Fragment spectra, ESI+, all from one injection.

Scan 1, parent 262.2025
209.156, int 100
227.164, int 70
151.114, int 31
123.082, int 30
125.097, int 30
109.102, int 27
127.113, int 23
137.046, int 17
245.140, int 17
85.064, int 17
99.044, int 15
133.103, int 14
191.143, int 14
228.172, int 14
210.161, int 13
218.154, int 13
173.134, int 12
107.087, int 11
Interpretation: Likely formula C13H24O4 ([M+NH4]+, ion C13H28NO4+). Confidence 0.91. It comes off at 3.0 min.
Fragment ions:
- 99.044 C5H7O2+
- 107.087 C8H11+
- 109.102 C8H13+
- 123.082 C8H11O+
- 125.097 C8H13O+
- 173.134 C13H17+ loss of H11NO4
- 191.143 C13H19O+ loss of H9NO3
- 209.156 C13H21O2+ loss of 2 H2O + NH3
- 227.164 C13H23O3+ loss of H2O + NH3

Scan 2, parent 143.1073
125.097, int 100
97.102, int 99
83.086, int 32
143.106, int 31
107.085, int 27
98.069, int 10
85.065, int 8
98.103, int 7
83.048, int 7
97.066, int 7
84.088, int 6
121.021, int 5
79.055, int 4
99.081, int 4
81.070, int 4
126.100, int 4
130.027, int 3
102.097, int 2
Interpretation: Likely formula C8H14O2 ([M+H]+, ion C8H15O2+). Likely class: Lactones. Confidence 0.95. It comes off at 2.9 min.
Chance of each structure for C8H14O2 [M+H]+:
- CCCC1CCCC(=O)O1: 0.38
- gamma-Octanolactone, CCCCC1CCC(=O)O1: 0.12
- other: 0.50
Fragment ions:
- 79.055 C6H7+ loss of C2H8O2
- 81.070 C6H9+ loss of C2H6O2
- 83.086 C6H11+ loss of C2H4O2
- 85.065 C5H9O+ loss of C3H6O
- 97.102 C7H13+ loss of CH2O2
- 99.081 C6H11O+ loss of C2H4O
- 107.085 C8H11+ loss of 2 H2O
- 125.097 C8H13O+ loss of H2O
- 143.106 C8H15O2+ precursor

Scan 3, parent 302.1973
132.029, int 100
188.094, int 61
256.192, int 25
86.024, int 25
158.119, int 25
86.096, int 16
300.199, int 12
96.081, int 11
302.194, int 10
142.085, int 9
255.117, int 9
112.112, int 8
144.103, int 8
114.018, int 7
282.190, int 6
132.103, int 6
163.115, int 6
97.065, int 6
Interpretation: Likely formula C15H27NO5 ([M+H]+, ion C15H28NO5+). Likely class: Carboxylic acids and derivatives. Confidence 0.94. It comes off at 2.9 min.
Fragment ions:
- 86.024 C3H4NO2+
- 86.096 C5H12N+
- 96.081 C6H10N+
- 97.065 C6H9O+
- 112.112 C7H14N+
- 114.018 C4H4NO3+
- 132.029 C4H6NO4+
- 132.103 C6H14NO2+
- 144.103 C7H14NO2+
- 158.119 C8H16NO2+
- 188.094 C8H14NO4+
- 256.192 C14H26NO3+ loss of CH2O2
- 302.194 C15H28NO5+ precursor

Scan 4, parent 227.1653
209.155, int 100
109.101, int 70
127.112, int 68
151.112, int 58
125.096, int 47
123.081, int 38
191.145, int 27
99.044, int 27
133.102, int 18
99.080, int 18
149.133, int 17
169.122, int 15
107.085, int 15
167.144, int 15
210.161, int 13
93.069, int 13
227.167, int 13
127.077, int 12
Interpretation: The ion is C13H23O3+. Confidence 1.00. It comes off at 2.9 min.
Fragment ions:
- 93.069 C7H9+
- 99.044 C5H7O2+
- 99.080 C6H11O+
- 107.085 C8H11+
- 109.101 C8H13+
- 123.081 C8H11O+
- 125.096 C8H13O+
- 127.112 C8H15O+
- 133.102 C10H13+ loss of C3H10O3
- 149.133 C11H17+ loss of C2H6O3
- 151.112 C10H15O+ loss of C3H8O2
- 167.144 C11H19O+ loss of C2H4O2
- 169.122 C10H17O2+ loss of C3H6O
- 209.155 C13H21O2+ loss of H2O
- 227.167 C13H23O3+ precursor

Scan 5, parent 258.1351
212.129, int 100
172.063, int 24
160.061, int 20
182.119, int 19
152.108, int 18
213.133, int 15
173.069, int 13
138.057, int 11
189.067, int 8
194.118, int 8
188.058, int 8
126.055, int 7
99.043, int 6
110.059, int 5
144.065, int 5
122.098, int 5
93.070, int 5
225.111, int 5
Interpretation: Likely formula C12H19NO5 ([M+H]+, ion C12H20NO5+). Confidence 0.84. It comes off at 2.9 min.
Fragment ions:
- 93.070 C7H9+
- 110.059 C6H8NO+
- 122.098 C8H12N+
- 126.055 C6H8NO2+
- 144.065 C6H10NO3+
- 152.108 C9H14NO+
- 160.061 C6H10NO4+ loss of C6H10O
- 182.119 C10H16NO2+ loss of C2H4O3
- 194.118 C11H16NO2+ loss of CH2O2 + H2O
- 212.129 C11H18NO3+ loss of CH2O2

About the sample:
Organism or sample type: Homo sapiens
Acquired on: maXis
Preparation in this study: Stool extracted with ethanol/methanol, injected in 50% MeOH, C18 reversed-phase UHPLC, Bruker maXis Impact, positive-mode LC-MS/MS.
This injection: extract: ethanol extraction; recent antibiotic use: Never; material: stool; clinical group: rotavirus vaccine responder
Data set: CMI - UVA Fecal Metabolomics 10.11.2018
Repository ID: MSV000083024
